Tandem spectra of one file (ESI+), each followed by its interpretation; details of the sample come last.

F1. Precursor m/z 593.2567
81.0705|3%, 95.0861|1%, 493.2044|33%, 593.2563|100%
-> Ion C28H42NaO12+, likely [M+Na]+ of C28H42O12; structure open. Energy setting: 27.5.
Peak assignments: 81.0705 = C6H9+ | 95.0861 = C7H11+ | 493.2044 = C23H34NaO10+ | 593.2563 = C28H42NaO12+ (precursor)

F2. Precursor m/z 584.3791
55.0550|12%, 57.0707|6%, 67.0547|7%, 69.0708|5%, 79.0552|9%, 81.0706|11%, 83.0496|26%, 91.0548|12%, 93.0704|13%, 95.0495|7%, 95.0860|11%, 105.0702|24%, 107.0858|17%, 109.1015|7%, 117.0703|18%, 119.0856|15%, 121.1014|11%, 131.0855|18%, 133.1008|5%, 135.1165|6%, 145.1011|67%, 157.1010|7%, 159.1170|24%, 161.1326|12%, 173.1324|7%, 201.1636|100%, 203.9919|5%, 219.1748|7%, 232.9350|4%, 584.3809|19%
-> Ion C31H54NO9+, likely [M+NH4]+ of C31H50O9; structure open. Energy setting: 27.5.
Peak assignments: 55.0550 = C4H7+ | 57.0707 = C4H9+ | 67.0547 = C5H7+ | 69.0708 = C5H9+ | 79.0552 = C6H7+ | 81.0706 = C6H9+ | 83.0496 = C5H7O+ | 91.0548 = C7H7+ | 93.0704 = C7H9+ | 95.0495 = C6H7O+ | 95.0860 = C7H11+ | 105.0702 = C8H9+ | 107.0858 = C8H11+ | 109.1015 = C8H13+ | 117.0703 = C9H9+ | 119.0856 = C9H11+ | 121.1014 = C9H13+ | 131.0855 = C10H11+ | 133.1008 = C10H13+ | 135.1165 = C10H15+ | 145.1011 = C11H13+ | 157.1010 = C12H13+ | 159.1170 = C12H15+ | 161.1326 = C12H17+ | 173.1324 = C13H17+ | 201.1636 = C15H21+ | 219.1748 = C15H23O+ | 584.3809 = C31H54NO9+ (precursor)

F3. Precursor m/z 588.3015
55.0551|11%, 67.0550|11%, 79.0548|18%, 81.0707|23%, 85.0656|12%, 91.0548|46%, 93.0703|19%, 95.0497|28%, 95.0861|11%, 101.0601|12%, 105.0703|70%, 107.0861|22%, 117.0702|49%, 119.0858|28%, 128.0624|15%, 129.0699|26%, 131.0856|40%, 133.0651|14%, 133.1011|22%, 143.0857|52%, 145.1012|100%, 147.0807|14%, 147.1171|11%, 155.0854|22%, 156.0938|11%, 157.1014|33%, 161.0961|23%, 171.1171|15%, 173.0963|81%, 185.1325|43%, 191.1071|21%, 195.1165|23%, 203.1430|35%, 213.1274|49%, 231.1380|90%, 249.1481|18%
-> The ion is C28H46NO12+. Energy setting: 27.5.
Peak assignments: 55.0551 = C4H7+ | 67.0550 = C5H7+ | 79.0548 = C6H7+ | 81.0707 = C6H9+ | 85.0656 = C5H9O+ | 91.0548 = C7H7+ | 93.0703 = C7H9+ | 95.0497 = C6H7O+ | 95.0861 = C7H11+ | 101.0601 = C5H9O2+ | 105.0703 = C8H9+ | 107.0861 = C8H11+ | 117.0702 = C9H9+ | 119.0858 = C9H11+ | 128.0624 = C10H8+• | 129.0699 = C10H9+ | 131.0856 = C10H11+ | 133.0651 = C9H9O+ | 133.1011 = C10H13+ | 143.0857 = C11H11+ | 145.1012 = C11H13+ | 147.0807 = C10H11O+ | 147.1171 = C11H15+ | 155.0854 = C12H11+ | 156.0938 = C12H12+• | 157.1014 = C12H13+ | 161.0961 = C11H13O+ | 171.1171 = C13H15+ | 173.0963 = C12H13O+ | 185.1325 = C14H17+ | 191.1071 = C12H15O2+ | 195.1165 = C15H15+ | 203.1430 = C14H19O+ | 213.1274 = C15H17O+ | 231.1380 = C15H19O2+ | 249.1481 = C15H21O3+

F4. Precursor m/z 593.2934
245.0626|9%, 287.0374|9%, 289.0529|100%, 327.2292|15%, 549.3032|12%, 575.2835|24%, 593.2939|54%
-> Ion C29H46NaO11+, likely [M+Na]+ of C29H46O11; structure open. Likely class: Prenol lipids. Energy setting: 27.5.
Peak assignments: 245.0626 = C8H14NaO7+ | 287.0374 = C9H12NaO9+ | 289.0529 = C9H14NaO9+ | 327.2292 = C20H32NaO2+ | 549.3032 = C28H46NaO9+ (CO2 lost) | 575.2835 = C29H44NaO10+ (H2O lost) | 593.2939 = C29H46NaO11+ (precursor)

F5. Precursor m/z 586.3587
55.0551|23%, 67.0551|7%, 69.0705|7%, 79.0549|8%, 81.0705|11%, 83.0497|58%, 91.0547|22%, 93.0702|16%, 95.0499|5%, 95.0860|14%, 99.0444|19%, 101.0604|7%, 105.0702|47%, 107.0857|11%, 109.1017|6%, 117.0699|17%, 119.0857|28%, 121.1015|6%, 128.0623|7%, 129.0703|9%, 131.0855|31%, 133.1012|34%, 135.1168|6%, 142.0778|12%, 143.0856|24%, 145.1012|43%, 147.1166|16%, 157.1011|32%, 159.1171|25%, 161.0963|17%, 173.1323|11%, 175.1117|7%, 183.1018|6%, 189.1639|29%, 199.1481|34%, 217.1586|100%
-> Ion C30H52NO10+, likely [M+NH4]+ of C30H48O10; structure open. Energy setting: 27.5.
Peak assignments: 55.0551 = C4H7+ | 67.0551 = C5H7+ | 69.0705 = C5H9+ | 79.0549 = C6H7+ | 81.0705 = C6H9+ | 83.0497 = C5H7O+ | 91.0547 = C7H7+ | 93.0702 = C7H9+ | 95.0499 = C6H7O+ | 95.0860 = C7H11+ | 99.0444 = C5H7O2+ | 101.0604 = C5H9O2+ | 105.0702 = C8H9+ | 107.0857 = C8H11+ | 109.1017 = C8H13+ | 117.0699 = C9H9+ | 119.0857 = C9H11+ | 121.1015 = C9H13+ | 129.0703 = C10H9+ | 131.0855 = C10H11+ | 133.1012 = C10H13+ | 135.1168 = C10H15+ | 142.0778 = C11H10+• | 143.0856 = C11H11+ | 145.1012 = C11H13+ | 147.1166 = C11H15+ | 157.1011 = C12H13+ | 159.1171 = C12H15+ | 161.0963 = C11H13O+ | 173.1323 = C13H17+ | 175.1117 = C12H15O+ | 183.1018 = C10H15O3+ | 189.1639 = C14H21+ | 199.1481 = C15H19+ | 217.1586 = C15H21O+

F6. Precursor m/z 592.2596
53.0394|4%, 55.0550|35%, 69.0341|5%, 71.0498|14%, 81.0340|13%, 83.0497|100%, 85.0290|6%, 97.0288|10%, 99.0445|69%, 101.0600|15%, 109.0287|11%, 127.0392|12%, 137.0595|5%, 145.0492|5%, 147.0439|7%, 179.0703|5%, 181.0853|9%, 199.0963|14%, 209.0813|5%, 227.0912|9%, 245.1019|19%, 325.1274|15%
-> Ion C26H42NO14+, likely [M+NH4]+ of C26H38O14; structure open. Energy setting: 27.5.
Peak assignments: 53.0394 = C4H5+ | 55.0550 = C4H7+ | 69.0341 = C4H5O+ | 71.0498 = C4H7O+ | 81.0340 = C5H5O+ | 83.0497 = C5H7O+ | 85.0290 = C4H5O2+ | 97.0288 = C5H5O2+ | 99.0445 = C5H7O2+ | 101.0600 = C5H9O2+ | 109.0287 = C6H5O2+ | 127.0392 = C6H7O3+ | 137.0595 = C8H9O2+ | 145.0492 = C6H9O4+ | 147.0439 = C9H7O2+ | 179.0703 = C10H11O3+ | 181.0853 = C10H13O3+ | 199.0963 = C10H15O4+ | 209.0813 = C11H13O4+ | 227.0912 = C11H15O5+ | 245.1019 = C11H17O6+

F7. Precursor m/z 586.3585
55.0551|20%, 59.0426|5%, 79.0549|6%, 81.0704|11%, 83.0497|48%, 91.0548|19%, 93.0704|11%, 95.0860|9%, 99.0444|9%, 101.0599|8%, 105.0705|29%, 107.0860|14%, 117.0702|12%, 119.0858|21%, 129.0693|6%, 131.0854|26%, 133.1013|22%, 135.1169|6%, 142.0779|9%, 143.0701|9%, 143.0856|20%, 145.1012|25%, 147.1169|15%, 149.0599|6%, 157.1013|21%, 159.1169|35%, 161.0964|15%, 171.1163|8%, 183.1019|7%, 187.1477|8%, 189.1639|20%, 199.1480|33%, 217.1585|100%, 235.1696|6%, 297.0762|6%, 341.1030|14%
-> Ion C30H52NO10+, likely [M+NH4]+ of C30H48O10; structure open. Energy setting: 27.5.
Peak assignments: 55.0551 = C4H7+ | 79.0549 = C6H7+ | 81.0704 = C6H9+ | 83.0497 = C5H7O+ | 91.0548 = C7H7+ | 93.0704 = C7H9+ | 95.0860 = C7H11+ | 99.0444 = C5H7O2+ | 101.0599 = C5H9O2+ | 105.0705 = C8H9+ | 107.0860 = C8H11+ | 117.0702 = C9H9+ | 119.0858 = C9H11+ | 129.0693 = C10H9+ | 131.0854 = C10H11+ | 133.1013 = C10H13+ | 135.1169 = C10H15+ | 143.0701 = C7H11O3+ | 143.0856 = C11H11+ | 145.1012 = C11H13+ | 147.1169 = C11H15+ | 149.0599 = C9H9O2+ | 157.1013 = C12H13+ | 159.1169 = C12H15+ | 161.0964 = C11H13O+ | 171.1163 = C13H15+ | 183.1019 = C10H15O3+ | 187.1477 = C14H19+ | 189.1639 = C14H21+ | 199.1480 = C15H19+ | 217.1585 = C15H21O+ | 235.1696 = C15H23O2+ | 297.0762 = C17H13O5+

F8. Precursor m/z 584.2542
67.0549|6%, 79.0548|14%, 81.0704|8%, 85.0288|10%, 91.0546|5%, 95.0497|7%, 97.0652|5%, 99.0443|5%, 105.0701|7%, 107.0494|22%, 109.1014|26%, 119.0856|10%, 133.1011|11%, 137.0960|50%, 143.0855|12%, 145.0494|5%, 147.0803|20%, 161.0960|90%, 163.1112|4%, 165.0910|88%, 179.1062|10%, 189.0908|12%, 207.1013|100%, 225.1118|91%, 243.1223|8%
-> Ion C24H42NO15+, likely [M+NH4]+ of C24H38O15; structure open. Energy setting: 27.5.
Peak assignments: 67.0549 = C5H7+ | 79.0548 = C6H7+ | 81.0704 = C6H9+ | 85.0288 = C4H5O2+ | 91.0546 = C7H7+ | 95.0497 = C6H7O+ | 97.0652 = C6H9O+ | 99.0443 = C5H7O2+ | 105.0701 = C8H9+ | 107.0494 = C7H7O+ | 109.1014 = C8H13+ | 119.0856 = C9H11+ | 133.1011 = C10H13+ | 137.0960 = C9H13O+ | 143.0855 = C11H11+ | 145.0494 = C6H9O4+ | 147.0803 = C10H11O+ | 161.0960 = C11H13O+ | 163.1112 = C11H15O+ | 165.0910 = C10H13O2+ | 179.1062 = C11H15O2+ | 189.0908 = C12H13O2+ | 207.1013 = C12H15O3+ | 225.1118 = C12H17O4+ | 243.1223 = C12H19O5+

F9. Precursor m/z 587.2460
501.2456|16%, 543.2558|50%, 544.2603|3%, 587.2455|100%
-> The ion is C29H40NaO11+. Energy setting: 27.5.
Peak assignments: 501.2456 = C26H38NaO8+ (C3H2O3 lost) | 543.2558 = C28H40NaO9+ (CO2 lost) | 587.2455 = C29H40NaO11+ (precursor)

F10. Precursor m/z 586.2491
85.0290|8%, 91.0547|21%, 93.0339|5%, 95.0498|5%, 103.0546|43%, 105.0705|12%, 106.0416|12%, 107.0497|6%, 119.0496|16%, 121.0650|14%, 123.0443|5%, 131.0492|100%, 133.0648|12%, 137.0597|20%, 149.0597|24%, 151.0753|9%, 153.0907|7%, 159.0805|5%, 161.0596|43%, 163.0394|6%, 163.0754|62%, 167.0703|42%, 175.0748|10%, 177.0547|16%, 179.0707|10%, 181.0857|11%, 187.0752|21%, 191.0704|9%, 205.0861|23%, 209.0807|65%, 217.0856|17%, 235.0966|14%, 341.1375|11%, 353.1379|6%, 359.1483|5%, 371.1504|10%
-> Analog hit: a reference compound | COc1ccc(C(OC2OC(CO)C(O)C(O)C2O)C(CO)Oc2ccc(C=CCO)cc2OC)cc1O | [M+NH4]+ | delta +30.0106 | +CH2O. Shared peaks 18, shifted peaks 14. That gives C27H36O13 ([M+NH4]+). The scaffold is a hypothesis. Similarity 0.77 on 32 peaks. Energy setting: 27.5.
Peak assignments: 85.0290 = C4H5O2+ | 91.0547 = C7H7+ | 95.0498 = C6H7O+ | 103.0546 = C8H7+ | 105.0705 = C8H9+ | 107.0497 = C7H7O+ | 119.0496 = C8H7O+ | 121.0650 = C8H9O+ | 131.0492 = C9H7O+ | 133.0648 = C9H9O+ | 137.0597 = C8H9O2+ | 149.0597 = C9H9O2+ | 151.0753 = C9H11O2+ | 153.0907 = C9H13O2+ | 159.0805 = C11H11O+ | 161.0596 = C10H9O2+ | 163.0394 = C9H7O3+ | 163.0754 = C10H11O2+ | 167.0703 = C9H11O3+ | 175.0748 = C11H11O2+ | 177.0547 = C10H9O3+ | 179.0707 = C10H11O3+ | 181.0857 = C10H13O3+ | 187.0752 = C12H11O2+ | 191.0704 = C11H11O3+ | 205.0861 = C12H13O3+ | 209.0807 = C11H13O4+ | 217.0856 = C13H13O3+ | 235.0966 = C13H15O4+ | 359.1483 = C20H23O6+

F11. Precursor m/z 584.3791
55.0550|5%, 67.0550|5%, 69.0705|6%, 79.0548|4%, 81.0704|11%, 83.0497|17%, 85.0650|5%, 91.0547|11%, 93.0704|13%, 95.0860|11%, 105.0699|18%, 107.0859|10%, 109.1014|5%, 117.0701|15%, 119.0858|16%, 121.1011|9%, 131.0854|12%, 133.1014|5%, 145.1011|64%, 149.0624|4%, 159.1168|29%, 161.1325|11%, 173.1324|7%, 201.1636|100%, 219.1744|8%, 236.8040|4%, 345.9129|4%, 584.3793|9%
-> Ion C31H54NO9+, likely [M+NH4]+ of C31H50O9; structure open. Likely class: Prenol lipids. Energy setting: 27.5.
Peak assignments: 55.0550 = C4H7+ | 67.0550 = C5H7+ | 69.0705 = C5H9+ | 79.0548 = C6H7+ | 81.0704 = C6H9+ | 83.0497 = C5H7O+ | 85.0650 = C5H9O+ | 91.0547 = C7H7+ | 93.0704 = C7H9+ | 95.0860 = C7H11+ | 105.0699 = C8H9+ | 107.0859 = C8H11+ | 109.1014 = C8H13+ | 117.0701 = C9H9+ | 119.0858 = C9H11+ | 121.1011 = C9H13+ | 131.0854 = C10H11+ | 133.1014 = C10H13+ | 145.1011 = C11H13+ | 159.1168 = C12H15+ | 161.1325 = C12H17+ | 173.1324 = C13H17+ | 201.1636 = C15H21+ | 219.1744 = C15H23O+ | 584.3793 = C31H54NO9+ (precursor)

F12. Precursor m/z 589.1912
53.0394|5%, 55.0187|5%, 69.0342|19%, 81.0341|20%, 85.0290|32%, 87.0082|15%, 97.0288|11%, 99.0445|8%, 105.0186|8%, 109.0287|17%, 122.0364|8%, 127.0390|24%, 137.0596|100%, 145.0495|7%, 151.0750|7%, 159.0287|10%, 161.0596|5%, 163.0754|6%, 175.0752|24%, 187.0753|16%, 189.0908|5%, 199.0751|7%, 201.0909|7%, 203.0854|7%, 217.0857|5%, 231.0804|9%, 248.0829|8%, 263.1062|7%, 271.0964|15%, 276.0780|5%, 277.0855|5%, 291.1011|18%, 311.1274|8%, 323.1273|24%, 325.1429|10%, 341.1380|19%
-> The ion is C29H33O13+. Energy setting: 27.5.
Peak assignments: 53.0394 = C4H5+ | 55.0187 = C3H3O+ | 69.0342 = C4H5O+ | 81.0341 = C5H5O+ | 85.0290 = C4H5O2+ | 87.0082 = C3H3O3+ | 97.0288 = C5H5O2+ | 99.0445 = C5H7O2+ | 105.0186 = C3H5O4+ | 109.0287 = C6H5O2+ | 127.0390 = C6H7O3+ | 137.0596 = C8H9O2+ | 145.0495 = C6H9O4+ | 151.0750 = C9H11O2+ | 159.0287 = C6H7O5+ | 161.0596 = C10H9O2+ | 163.0754 = C10H11O2+ | 175.0752 = C11H11O2+ | 187.0753 = C12H11O2+ | 189.0908 = C12H13O2+ | 199.0751 = C13H11O2+ | 201.0909 = C13H13O2+ | 203.0854 = C16H11+ | 217.0857 = C13H13O3+ | 231.0804 = C17H11O+ | 263.1062 = C18H15O2+ | 271.0964 = C16H15O4+ | 277.0855 = C18H13O3+ | 291.1011 = C19H15O3+ | 311.1274 = C19H19O4+ | 323.1273 = C20H19O4+ | 325.1429 = C20H21O4+ | 341.1380 = C20H21O5+

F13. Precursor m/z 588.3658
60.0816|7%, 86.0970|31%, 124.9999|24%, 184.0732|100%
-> Lipid PC 22:3 (C30H54NO8P, [M+H]+); chains and positions are not fixed. Energy setting: 27.5.
Peak assignments: 60.0816 = C3H10N+ | 86.0970 = C5H12N+ | 124.9999 = C2H6O4P+ | 184.0732 = C5H15NO4P+

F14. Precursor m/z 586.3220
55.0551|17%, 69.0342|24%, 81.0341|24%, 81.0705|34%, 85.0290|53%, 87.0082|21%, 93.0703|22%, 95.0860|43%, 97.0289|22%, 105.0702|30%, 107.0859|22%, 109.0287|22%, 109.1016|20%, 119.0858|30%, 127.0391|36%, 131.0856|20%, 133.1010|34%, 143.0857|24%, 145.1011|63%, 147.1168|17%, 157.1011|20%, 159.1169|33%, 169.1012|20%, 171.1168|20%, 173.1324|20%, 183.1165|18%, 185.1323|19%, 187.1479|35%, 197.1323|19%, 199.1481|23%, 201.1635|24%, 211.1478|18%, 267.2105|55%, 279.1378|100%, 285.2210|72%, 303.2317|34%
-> Ion C29H48NO11+, likely [M+NH4]+ of C29H44O11; structure open. Energy setting: 27.5.
Peak assignments: 55.0551 = C4H7+ | 69.0342 = C4H5O+ | 81.0341 = C5H5O+ | 81.0705 = C6H9+ | 85.0290 = C4H5O2+ | 87.0082 = C3H3O3+ | 93.0703 = C7H9+ | 95.0860 = C7H11+ | 97.0289 = C5H5O2+ | 105.0702 = C8H9+ | 107.0859 = C8H11+ | 109.0287 = C6H5O2+ | 109.1016 = C8H13+ | 119.0858 = C9H11+ | 127.0391 = C6H7O3+ | 131.0856 = C10H11+ | 133.1010 = C10H13+ | 143.0857 = C11H11+ | 145.1011 = C11H13+ | 147.1168 = C11H15+ | 157.1011 = C12H13+ | 159.1169 = C12H15+ | 169.1012 = C13H13+ | 171.1168 = C13H15+ | 173.1324 = C13H17+ | 183.1165 = C14H15+ | 185.1323 = C14H17+ | 187.1479 = C14H19+ | 197.1323 = C15H17+ | 199.1481 = C15H19+ | 201.1635 = C15H21+ | 211.1478 = C16H19+ | 267.2105 = C20H27+ | 279.1378 = C19H19O2+ | 285.2210 = C20H29O+ | 303.2317 = C20H31O2+

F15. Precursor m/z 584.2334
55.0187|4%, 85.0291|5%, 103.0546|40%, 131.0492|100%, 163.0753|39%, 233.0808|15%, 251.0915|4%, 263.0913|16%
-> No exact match. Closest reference: 8-Hydroxypinoresinol 4'-glucoside, COc1cc(C2OCC3C(c4ccc(OC5OC(CO)C(O)C(O)C5O)c(OC)c4)OCC23O)ccc1O ([M+NH4]+ 554.2232), shifted by +30.0106 (+CH2O). (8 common, 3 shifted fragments) Formula C27H34O13, [M+NH4]+. The formula is firmer than the structure. Energy setting: 27.5.
Peak assignments: 85.0291 = C4H5O2+ | 103.0546 = C8H7+ | 131.0492 = C9H7O+ | 163.0753 = C10H11O2+ | 233.0808 = C13H13O4+ | 251.0915 = C13H15O5+ | 263.0913 = C14H15O5+

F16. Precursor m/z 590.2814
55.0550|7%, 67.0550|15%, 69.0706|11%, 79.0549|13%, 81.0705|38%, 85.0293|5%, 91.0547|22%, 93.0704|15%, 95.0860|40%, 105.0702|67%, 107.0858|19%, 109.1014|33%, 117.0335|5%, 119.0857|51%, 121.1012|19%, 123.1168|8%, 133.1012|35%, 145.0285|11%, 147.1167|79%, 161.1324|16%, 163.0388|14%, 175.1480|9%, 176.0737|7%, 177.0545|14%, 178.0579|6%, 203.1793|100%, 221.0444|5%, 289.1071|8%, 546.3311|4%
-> Ion C27H44NO13+, likely [M+NH4]+ of C27H40O13; structure open. Energy setting: 27.5.
Peak assignments: 55.0550 = C4H7+ | 67.0550 = C5H7+ | 69.0706 = C5H9+ | 79.0549 = C6H7+ | 81.0705 = C6H9+ | 85.0293 = C4H5O2+ | 91.0547 = C7H7+ | 93.0704 = C7H9+ | 95.0860 = C7H11+ | 105.0702 = C8H9+ | 107.0858 = C8H11+ | 109.1014 = C8H13+ | 117.0335 = C8H5O+ | 119.0857 = C9H11+ | 121.1012 = C9H13+ | 123.1168 = C9H15+ | 133.1012 = C10H13+ | 145.0285 = C9H5O2+ | 147.1167 = C11H15+ | 161.1324 = C12H17+ | 163.0388 = C9H7O3+ | 175.1480 = C13H19+ | 177.0545 = C10H9O3+ | 203.1793 = C15H23+ | 221.0444 = C11H9O5+ | 289.1071 = C16H17O5+

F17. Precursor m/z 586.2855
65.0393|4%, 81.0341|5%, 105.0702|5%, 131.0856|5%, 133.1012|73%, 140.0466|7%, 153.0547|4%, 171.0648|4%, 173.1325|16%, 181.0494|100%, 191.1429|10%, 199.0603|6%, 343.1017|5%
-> Ion C28H44NO12+, likely [M+NH4]+ of C28H40O12; structure open. Energy setting: 27.5.
Peak assignments: 65.0393 = C5H5+ | 81.0341 = C5H5O+ | 105.0702 = C8H9+ | 131.0856 = C10H11+ | 133.1012 = C10H13+ | 153.0547 = C8H9O3+ | 171.0648 = C8H11O4+ | 173.1325 = C13H17+ | 181.0494 = C9H9O4+ | 191.1429 = C13H19O+ | 199.0603 = C9H11O5+ | 343.1017 = C15H19O9+

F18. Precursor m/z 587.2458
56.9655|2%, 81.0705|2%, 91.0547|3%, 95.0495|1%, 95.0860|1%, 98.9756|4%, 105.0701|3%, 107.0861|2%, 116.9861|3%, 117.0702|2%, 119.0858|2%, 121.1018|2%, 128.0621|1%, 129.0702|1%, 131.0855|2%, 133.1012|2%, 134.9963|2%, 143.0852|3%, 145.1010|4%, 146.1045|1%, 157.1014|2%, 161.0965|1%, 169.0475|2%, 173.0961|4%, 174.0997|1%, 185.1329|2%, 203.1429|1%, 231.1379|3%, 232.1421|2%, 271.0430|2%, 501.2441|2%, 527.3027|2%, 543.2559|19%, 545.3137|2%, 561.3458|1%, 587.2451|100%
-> Ion C29H40NaO11+, likely [M+Na]+ of C29H40O11; structure open. Energy setting: 27.5.
Peak assignments: 81.0705 = C6H9+ | 91.0547 = C7H7+ | 95.0495 = C6H7O+ | 95.0860 = C7H11+ | 105.0701 = C8H9+ | 107.0861 = C8H11+ | 117.0702 = C9H9+ | 119.0858 = C9H11+ | 121.1018 = C9H13+ | 129.0702 = C10H9+ | 131.0855 = C10H11+ | 133.1012 = C10H13+ | 143.0852 = C11H11+ | 145.1010 = C11H13+ | 157.1014 = C12H13+ | 161.0965 = C11H13O+ | 169.0475 = C6H10NaO4+ | 173.0961 = C12H13O+ | 185.1329 = C14H17+ | 203.1429 = C14H19O+ | 231.1379 = C15H19O2+ | 271.0430 = C9H12NaO8+ | 543.2559 = C28H40NaO9+ (CO2 lost) | 587.2451 = C29H40NaO11+ (precursor)
